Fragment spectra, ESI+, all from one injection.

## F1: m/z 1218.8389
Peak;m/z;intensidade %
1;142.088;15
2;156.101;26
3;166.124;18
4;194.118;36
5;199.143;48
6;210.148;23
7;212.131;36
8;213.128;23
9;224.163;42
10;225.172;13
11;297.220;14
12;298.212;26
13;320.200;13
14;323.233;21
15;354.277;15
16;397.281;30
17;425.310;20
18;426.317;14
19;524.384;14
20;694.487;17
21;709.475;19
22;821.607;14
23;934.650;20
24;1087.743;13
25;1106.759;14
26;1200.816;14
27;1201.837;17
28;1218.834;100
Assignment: [M+H]+ of C62H111N11O13: Cyclosporin C, CC=CCC(C)C(O)C1C(=O)NC(C(C)O)C(=O)N(C)CC(=O)N(C)C(CC(C)C)C(=O)NC(C(C)C)C(=O)N(C)C(CC(C)C)C(=O)NC(C)C(=O)NC(C)C(=O)N(C)C(CC(C)C)C(=O)N(C)C(CC(C)C)C(=O)N(C)C(C(C)C)C(=O)N1C, or an isomer much like it. Retention 7.1 min.
Structure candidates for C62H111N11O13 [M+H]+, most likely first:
- 48% Cyclosporin C, CC=CCC(C)C(O)C1C(=O)NC(C(C)O)C(=O)N(C)CC(=O)N(C)C(CC(C)C)C(=O)NC(C(C)C)C(=O)N(C)C(CC(C)C)C(=O)NC(C)C(=O)NC(C)C(=O)N(C)C(CC(C)C)C(=O)N(C)C(CC(C)C)C(=O)N(C)C(C(C)C)C(=O)N1C
- 16% [8'-Hydroxy-MeBmt]1-CsA, CCC1NC(=O)C(C(O)C(C)CC=CCO)N(C)C(=O)C(C(C)C)N(C)C(=O)C(CC(C)C)N(C)C(=O)C(CC(C)C)N(C)C(=O)C(C)NC(=O)C(C)NC(=O)C(CC(C)C)N(C)C(=O)C(C(C)C)NC(=O)C(CC(C)C)N(C)C(=O)CN(C)C1=O
- 9% CC=CCC(C)C(O)C1C(=O)NC(CCO)C(=O)N(C)CC(=O)N(C)C(CC(C)C)C(=O)NC(C(C)C)C(=O)N(C)C(CC(C)C)C(=O)NC(C)C(=O)NC(C)C(=O)N(C)C(CC(C)C)C(=O)N(C)C(CC(C)C)C(=O)N(C)C(C(C)C)C(=O)N1C
- 5% CC=CCC(C)C(O)C1C(=O)NC(CC)C(=O)N(C)CC(=O)N(C)C(CC(C)C)C(=O)NC(C)(C(C)O)C(=O)N(C)C(CC(C)C)C(=O)NC(C)C(=O)NC(C)C(=O)N(C)C(CC(C)C)C(=O)N(C)C(CC(C)C)C(=O)N(C)C(C(C)C)C(=O)N1C
- 5% CC=CCC(C)C(O)C1C(=O)NC(CC)C(=O)N(C)C(C)C(=O)N(C)C(C(C)CO)C(=O)NC(C(C)C)C(=O)N(C)C(CC(C)C)C(=O)NC(C)C(=O)NC(C)C(=O)N(C)C(CC(C)C)C(=O)N(C)C(CC(C)C)C(=O)N(C)C(C(C)C)C(=O)N1C
- 17% none of these
Peaks:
- 1218.834: C62H112N11O13+ (precursor)
- 1201.837: C62H111N11O12+•
- 1106.759: C60H100N9O10+ (C2H12N2O3 lost)
- 354.277: C24H36NO+
- 323.233: C18H31N2O3+
- 320.200: C22H26NO+
- 298.212: C15H28N3O3+
- 297.220: C21H29O+
- 224.163: C13H22NO2+
- 212.131: C14H16N2+•
- 210.148: C12H20NO2+
- 199.143: C10H19N2O2+
- 194.118: C11H16NO2+
- 156.101: C8H14NO2+

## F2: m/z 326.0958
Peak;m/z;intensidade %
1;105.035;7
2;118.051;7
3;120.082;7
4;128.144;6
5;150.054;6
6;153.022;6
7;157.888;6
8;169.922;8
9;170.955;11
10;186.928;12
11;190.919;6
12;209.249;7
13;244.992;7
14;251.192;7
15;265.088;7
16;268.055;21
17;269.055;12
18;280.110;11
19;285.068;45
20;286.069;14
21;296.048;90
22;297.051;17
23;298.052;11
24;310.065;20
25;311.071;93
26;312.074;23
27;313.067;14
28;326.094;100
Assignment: Composition C17H16N3O2S+; not identified further. Retention 7.4 min.
Peaks:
- 326.094: C17H16N3O2S+ (precursor)
- 311.071: C16H13N3O2S+•
- 310.065: C16H12N3O2S+ (CH4 lost)
- 296.048: C15H10N3O2S+ (C2H6 lost)
- 285.068: C15H13N2O2S+ (C2H3N lost)
- 268.055: C16H12O2S+•
- 150.054: C8H8NO2+ (C9H8N2S lost)

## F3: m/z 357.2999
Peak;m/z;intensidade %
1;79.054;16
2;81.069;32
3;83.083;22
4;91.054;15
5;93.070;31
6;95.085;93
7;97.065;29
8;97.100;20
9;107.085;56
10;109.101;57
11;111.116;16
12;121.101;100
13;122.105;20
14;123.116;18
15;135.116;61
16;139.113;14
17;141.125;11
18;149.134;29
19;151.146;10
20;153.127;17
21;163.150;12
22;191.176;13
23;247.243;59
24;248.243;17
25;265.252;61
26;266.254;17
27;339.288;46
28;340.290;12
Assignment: MG 18:1, C21H40O4, [M+H]+ (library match). The chain is known only by its carbons and double bonds. Class: monoacylglycerol. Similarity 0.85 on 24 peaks. Retention 8.2 min.
Peaks:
- 339.288: C21H39O3+ (H2O lost)
- 265.252: C18H33O+ (C3H8O3 lost)
- 247.243: C18H31+ (C3H10O4 lost)
- 153.127: C10H17O+
- 135.116: C10H15+
- 123.116: C9H15+
- 121.101: C9H13+
- 111.116: C8H15+
- 109.101: C8H13+
- 107.085: C8H11+
- 97.100: C7H13+
- 97.065: C6H9O+
- 95.085: C7H11+
- 93.070: C7H9+
- 81.069: C6H9+

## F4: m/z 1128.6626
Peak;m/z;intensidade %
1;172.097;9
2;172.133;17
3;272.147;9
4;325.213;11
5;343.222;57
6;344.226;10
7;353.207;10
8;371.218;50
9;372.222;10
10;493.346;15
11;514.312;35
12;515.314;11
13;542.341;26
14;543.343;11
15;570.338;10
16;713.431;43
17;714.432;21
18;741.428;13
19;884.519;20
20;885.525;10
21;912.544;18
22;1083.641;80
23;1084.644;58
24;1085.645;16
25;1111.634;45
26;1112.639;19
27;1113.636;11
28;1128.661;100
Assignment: [M+NH4]+ of C54H90N6O18. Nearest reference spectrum valinomycin, O1C(=O)C(C(C)C)NC(=O)C(C)OC(=O)C(C(C)C)NC(=O)C(C(C)C)OC(=O)C(C(C)C)NC(=O)C(C)OC(=O)C(C(C)C)NC(=O)C(C(C)C)OC(=O)C(C(C)C)NC(=O)C(C)OC(=O)C(C(C)C)NC(=O)C1C(C)C; the fit is partial, so an isomer is as likely. Belongs to Organic acids and derivatives / Peptidomimetics. Retention 9.9 min.
Peaks:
- 1128.661: C54H94N7O18+ (precursor)
- 1084.644: C53H92N6O17+•
- 1083.641: C53H91N6O17+ (CH3NO lost)
- 325.213: C18H25N6+
- 172.133: C9H18NO2+
- 172.097: C8H14NO3+

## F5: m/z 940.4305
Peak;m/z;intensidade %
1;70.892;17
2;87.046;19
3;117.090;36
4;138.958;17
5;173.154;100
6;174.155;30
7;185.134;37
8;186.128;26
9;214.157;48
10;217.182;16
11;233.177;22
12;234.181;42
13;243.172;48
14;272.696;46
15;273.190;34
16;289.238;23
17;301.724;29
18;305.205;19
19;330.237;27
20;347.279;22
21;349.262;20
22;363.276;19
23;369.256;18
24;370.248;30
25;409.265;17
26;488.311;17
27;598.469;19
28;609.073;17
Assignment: Not annotated. Retention 10.9 min.

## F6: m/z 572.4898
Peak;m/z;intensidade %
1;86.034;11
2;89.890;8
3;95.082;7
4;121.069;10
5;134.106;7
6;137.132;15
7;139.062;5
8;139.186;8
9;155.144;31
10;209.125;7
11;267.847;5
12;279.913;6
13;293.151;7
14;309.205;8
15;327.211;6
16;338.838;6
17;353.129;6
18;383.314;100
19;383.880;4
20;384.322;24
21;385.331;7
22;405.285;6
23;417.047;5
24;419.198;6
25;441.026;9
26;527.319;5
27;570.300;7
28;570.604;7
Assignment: [M+NH4]+ of TG 30:0, C33H62O6 (rule-based lipid annotation). Sum composition; the individual chains are not resolved. Retention 11.3 min.
Peaks:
- 385.331: C23H45O4+ (C10H21NO2 lost)
- 383.314: C23H43O4+ (C10H23NO2 lost)
- 309.205: C18H29O4+
- 137.132: C10H17+

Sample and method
MS platform: maXis
Run details: run type: standard; method: maXis, positive mode; material: 137 standards mixture; dose: 5uM
Project: 137 Standards maXis No Background Positive
